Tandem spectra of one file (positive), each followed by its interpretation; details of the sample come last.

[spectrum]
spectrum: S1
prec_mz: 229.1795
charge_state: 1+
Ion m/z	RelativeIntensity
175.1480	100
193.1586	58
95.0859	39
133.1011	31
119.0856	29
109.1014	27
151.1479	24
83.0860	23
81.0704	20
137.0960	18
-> Level 3: related to the [M+H]+ ion of 3-hydroxylauric acid, CCCCCCCCCC(O)CC(=O)O, with +C (+12.0000 Da). Likely C13H24O3, observed as [M+H]+. The link is tentative. It comes off at 5.6 min.
Peak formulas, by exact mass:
  m/z 193.1586 C13H21O+ (2 H2O lost)
  m/z 175.1480 C13H19+ (3 H2O lost)
  m/z 151.1479 C11H19+ (C2H6O3 lost)
  m/z 133.1011 C10H13+ (C3H12O3 lost)
  m/z 119.0856 C9H11+ (C4H14O3 lost)
  m/z 109.1014 C8H13+ (C5H12O3 lost)
  m/z 95.0859 C7H11+ (C6H14O3 lost)
  m/z 83.0860 C6H11+ (C7H14O3 lost)
  m/z 81.0704 C6H9+ (C7H16O3 lost)

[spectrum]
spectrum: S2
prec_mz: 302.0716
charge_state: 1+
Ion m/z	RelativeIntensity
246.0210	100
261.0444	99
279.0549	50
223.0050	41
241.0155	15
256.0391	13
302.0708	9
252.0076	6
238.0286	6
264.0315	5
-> No confident match or formula. It comes off at 5.5 min.

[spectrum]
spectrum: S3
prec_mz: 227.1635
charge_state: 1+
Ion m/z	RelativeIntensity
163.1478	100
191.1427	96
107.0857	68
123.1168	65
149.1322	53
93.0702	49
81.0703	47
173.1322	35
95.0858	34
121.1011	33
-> Ion formula C13H23O3+; adduct and structure open. Confidence 1.00. It comes off at 5.3 min.
Peak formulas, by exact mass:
  m/z 191.1427 C13H19O+ (2 H2O lost)
  m/z 173.1322 C13H17+ (3 H2O lost)
  m/z 163.1478 C12H19+ (CH2O2 + H2O lost)
  m/z 149.1322 C11H17+ (C2H6O3 lost)
  m/z 123.1168 C9H15+ (C4H8O3 lost)
  m/z 121.1011 C9H13+ (C4H10O3 lost)
  m/z 107.0857 C8H11+ (C5H12O3 lost)
  m/z 95.0858 C7H11+ (C6H12O3 lost)
  m/z 93.0702 C7H9+ (C6H14O3 lost)
  m/z 81.0703 C6H9+ (C7H14O3 lost)

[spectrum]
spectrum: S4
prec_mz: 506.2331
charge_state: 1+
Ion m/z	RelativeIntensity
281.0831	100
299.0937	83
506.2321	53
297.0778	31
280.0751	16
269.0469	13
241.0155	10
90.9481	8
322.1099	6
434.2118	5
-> No annotation. It comes off at 5.4 min.

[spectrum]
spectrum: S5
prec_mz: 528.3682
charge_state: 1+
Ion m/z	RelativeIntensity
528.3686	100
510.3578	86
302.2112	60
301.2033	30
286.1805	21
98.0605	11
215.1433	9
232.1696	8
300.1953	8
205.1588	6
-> Precursor ion composition C32H50NO5+; no structure assigned. It comes off at 5.4 min.
Peak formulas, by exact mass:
  m/z 528.3686 C32H50NO5+ precursor
  m/z 510.3578 C32H48NO4+ (H2O lost)
  m/z 302.2112 C19H28NO2+
  m/z 301.2033 C19H27NO2+•
  m/z 300.1953 C19H26NO2+
  m/z 286.1805 C18H24NO2+
  m/z 232.1696 C15H22NO+
  m/z 215.1433 C15H19O+
  m/z 205.1588 C14H21O+
  m/z 98.0605 C5H8NO+

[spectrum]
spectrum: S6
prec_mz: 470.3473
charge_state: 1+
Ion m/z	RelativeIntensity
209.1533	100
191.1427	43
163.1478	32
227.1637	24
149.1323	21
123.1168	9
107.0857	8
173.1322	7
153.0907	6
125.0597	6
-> Ion formula C26H48NO6+; adduct and structure open. Confidence 0.95. It comes off at 5.3 min.
Peak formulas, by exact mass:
  m/z 227.1637 C13H23O3+
  m/z 209.1533 C13H21O2+
  m/z 191.1427 C13H19O+
  m/z 173.1322 C13H17+
  m/z 163.1478 C12H19+
  m/z 153.0907 C9H13O2+
  m/z 149.1323 C11H17+
  m/z 125.0597 C7H9O2+
  m/z 123.1168 C9H15+
  m/z 107.0857 C8H11+

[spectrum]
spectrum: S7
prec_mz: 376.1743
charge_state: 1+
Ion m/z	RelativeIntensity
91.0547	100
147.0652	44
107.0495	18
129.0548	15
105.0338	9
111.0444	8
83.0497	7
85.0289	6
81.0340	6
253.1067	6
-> C20H26NO6+; most likely C20H22O6 as [M+NH4]+. No structure assigned. Confidence 0.99. It comes off at 5.5 min.
Peak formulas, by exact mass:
  m/z 253.1067 C13H17O5+ (C7H9NO lost)
  m/z 147.0652 C6H11O4+
  m/z 129.0548 C6H9O3+
  m/z 111.0444 C6H7O2+
  m/z 107.0495 C7H7O+
  m/z 105.0338 C7H5O+
  m/z 91.0547 C7H7+
  m/z 85.0289 C4H5O2+
  m/z 83.0497 C5H7O+
  m/z 81.0340 C5H5O+
Candidates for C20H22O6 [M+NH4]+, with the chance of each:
  OCC(O)C1OC(c2ccccc2)OC2COC(c3ccccc3)OC21 (15%)
  OCC1OC(c2ccccc2)OC2C(CO)OC(c3ccccc3)OC12 (9%)
  OCC1OC(c2ccccc2)OCC(O)C2OC(c3ccccc3)OC12 (6%)
  OC1COC(c2ccccc2)OCC2OC(c3ccccc3)OC2C1O (5%)
  OC1COC(c2ccccc2)OC(C2COC(c3ccccc3)O2)C1O (5%)
  other (60%)

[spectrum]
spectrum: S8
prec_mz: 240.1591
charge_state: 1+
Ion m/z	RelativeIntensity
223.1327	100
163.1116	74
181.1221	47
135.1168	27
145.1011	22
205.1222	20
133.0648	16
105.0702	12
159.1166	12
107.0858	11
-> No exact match. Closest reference: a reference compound, CCCCCCC(O)CC=CC(=O)O ([M+CH3CN+H]+ 242.1751), shifted by -2.0157 (-H2). Likely C11H18O3, observed as [M+CH3CN+H]+. The formula is firmer than the structure. It comes off at 5.3 min.
Peak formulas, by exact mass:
  m/z 223.1327 C13H19O3+ (NH3 lost)
  m/z 205.1222 C13H17O2+ (H2O + NH3 lost)
  m/z 163.1116 C11H15O+ (C2H7NO2 lost)
  m/z 159.1166 C12H15+ (CH7NO3 lost)
  m/z 145.1011 C11H13+ (C2H9NO3 lost)
  m/z 135.1168 C10H15+ (C3H7NO3 lost)
  m/z 107.0858 C8H11+ (C5H11NO3 lost)
  m/z 105.0702 C8H9+ (C5H13NO3 lost)

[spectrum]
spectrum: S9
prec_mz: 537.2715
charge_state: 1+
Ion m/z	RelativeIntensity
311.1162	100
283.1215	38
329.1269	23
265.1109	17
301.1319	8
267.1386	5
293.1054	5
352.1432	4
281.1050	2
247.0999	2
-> Unassigned. It comes off at 5.4 min.

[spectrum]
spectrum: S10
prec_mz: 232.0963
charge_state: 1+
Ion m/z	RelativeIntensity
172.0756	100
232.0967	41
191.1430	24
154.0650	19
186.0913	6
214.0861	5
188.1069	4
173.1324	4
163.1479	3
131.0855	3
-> C13H14NO3+; most likely C13H13NO3 as [M+H]+. No structure assigned. Confidence 0.73. It comes off at 5.2 min.
Peak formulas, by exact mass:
  m/z 232.0967 C13H14NO3+ precursor
  m/z 214.0861 C13H12NO2+ (H2O lost)
  m/z 188.1069 C12H14NO+ (CO2 lost)
  m/z 186.0913 C12H12NO+ (CH2O2 lost)
  m/z 172.0756 C11H10NO+ (C2H4O2 lost)
  m/z 154.0650 C11H8N+ (C2H6O3 lost)
Candidates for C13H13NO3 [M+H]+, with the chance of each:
  O=C(O)CC1CCc2c1[nH]c1ccc(O)cc21 (31%)
  3-(4-hydroxy-2-methylquinolin-3-yl)propanoic acid, Cc1nc2ccccc2c(O)c1CCC(=O)O (13%)
  other (56%)

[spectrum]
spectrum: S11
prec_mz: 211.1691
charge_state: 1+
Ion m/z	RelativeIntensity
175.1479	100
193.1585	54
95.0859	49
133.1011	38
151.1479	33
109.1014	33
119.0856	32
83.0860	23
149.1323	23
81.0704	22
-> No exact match. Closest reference: 3-hydroxylauric acid, CCCCCCCCCC(O)CC(=O)O ([M+H-H2O]+ 199.1693), shifted by +12.0000 (+C). Ion formula C13H23O2+. Treat the relationship as a lead only. It comes off at 5.5 min.
Peak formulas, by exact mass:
  m/z 193.1585 C13H21O+ (H2O lost)
  m/z 175.1479 C13H19+ (2 H2O lost)
  m/z 151.1479 C11H19+ (C2H4O2 lost)
  m/z 149.1323 C11H17+ (C2H6O2 lost)
  m/z 133.1011 C10H13+ (C3H10O2 lost)
  m/z 109.1014 C8H13+ (C5H10O2 lost)
  m/z 95.0859 C7H11+ (C6H12O2 lost)
  m/z 83.0860 C6H11+ (C7H12O2 lost)
  m/z 81.0704 C6H9+ (C7H14O2 lost)

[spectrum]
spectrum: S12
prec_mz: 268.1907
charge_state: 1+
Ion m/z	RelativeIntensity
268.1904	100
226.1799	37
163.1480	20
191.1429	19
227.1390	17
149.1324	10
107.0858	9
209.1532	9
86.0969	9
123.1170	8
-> Ion formula C15H26NO3+; adduct and structure open. Confidence 0.95. It comes off at 5.2 min.
Peak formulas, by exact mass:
  m/z 268.1904 C15H26NO3+ precursor
  m/z 226.1799 C13H24NO2+ (C2H2O lost)
  m/z 209.1532 C13H21O2+ (C2H5NO lost)
  m/z 191.1429 C13H19O+ (C2H7NO2 lost)
  m/z 163.1480 C12H19+ (C3H7NO3 lost)
  m/z 149.1324 C11H17+ (C4H9NO3 lost)
  m/z 123.1170 C9H15+ (C6H11NO3 lost)
  m/z 107.0858 C8H11+ (C7H15NO3 lost)
  m/z 86.0969 C5H12N+ (C10H14O3 lost)

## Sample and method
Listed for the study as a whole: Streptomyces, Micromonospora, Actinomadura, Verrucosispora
Mass spectrometer: Q Exactive
Time: 7 days
Strain: PTE-040
Method: Q Exactive, C18, positive mode
Material: bacterial culture crude extract
Extract: ethyl acetate
Medium: medium A1
Title: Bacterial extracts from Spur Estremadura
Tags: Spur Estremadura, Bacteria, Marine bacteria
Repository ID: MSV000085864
